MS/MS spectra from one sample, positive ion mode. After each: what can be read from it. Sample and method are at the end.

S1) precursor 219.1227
83.049/0.22 = C5H7O+ loss of C5H12O4, 91.075/0.05 = C4H11O2+ loss of C6H8O3, 101.060/1.00 = C5H9O2+ loss of C5H10O3, 111.044/0.79 = C6H7O2+ loss of C4H12O3, 129.055/0.78 = C6H9O3+ loss of C4H10O2, 147.065/0.42 = C6H11O4+ loss of C4H8O, 174.091/0.05, 183.102/0.04 = C10H15O3+ loss of 2 H2O, 201.112/0.68 = C10H17O4+ loss of H2O
Result: Ion C10H19O5+, likely [M+H]+ of C10H18O5; structure open. Observed at 4.5 min.

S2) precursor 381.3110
100.112/0.12 = C6H14N+, 180.102/0.09 = C10H14NO2+, 181.086/0.16 = C10H13O3+, 198.113/0.08 = C10H16NO3+ loss of C12H25N, 224.129/0.04 = C12H18NO3+ loss of C10H23N, 280.191/0.96 = C16H26NO3+ loss of C6H15N, 336.254/1.00 = C20H34NO3+ loss of C2H7N
Result: Tentative composition C22H41N2O3+. Observed at 10.2 min.

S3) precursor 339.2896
81.070/0.25 = C6H9+, 83.086/0.28 = C6H11+, 95.085/0.58 = C7H11+, 107.086/0.25 = C8H11+, 109.101/1.00 = C8H13+, 111.081/0.20 = C7H11O+, 121.101/0.32 = C9H13+, 123.117/0.47 = C9H15+, 137.096/0.31 = C9H13O+, 149.132/0.30 = C11H17+ loss of C10H22O3, 151.148/0.50 = C11H19+ loss of C10H20O3, 163.148/0.21 = C12H19+ loss of C9H20O3, 191.179/0.19 = C14H23+ loss of C7H16O3, 321.279/0.87 = C21H37O2+ loss of H2O
Result: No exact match. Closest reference: Lactobacillic acid, CCCCCCC1CC1CCCCCCCCCC(=O)O ([M+H]+ 297.2788), shifted by +42.0106 (+C2H2O). So [M+H]+ of C21H38O3. Treat the relationship as a lead only. Observed at 10.8 min.

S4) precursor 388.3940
91.054/0.38 = C7H7+, 296.332/0.26 = C20H42N+ loss of C7H8, 388.394/1.00 = C27H50N+ precursor
Result: Ion formula C27H50N+; adduct and structure open. Likely class: Benzene and substituted derivatives. Observed at 10.8 min.

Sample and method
Source given for the study: environmental samples
MS platform: Q Exactive
Extract: solid phase extraction (PPL), methanol
Material: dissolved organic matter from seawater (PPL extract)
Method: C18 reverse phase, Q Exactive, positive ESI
Title: Lab ETNP 2017 and 2018
Accession: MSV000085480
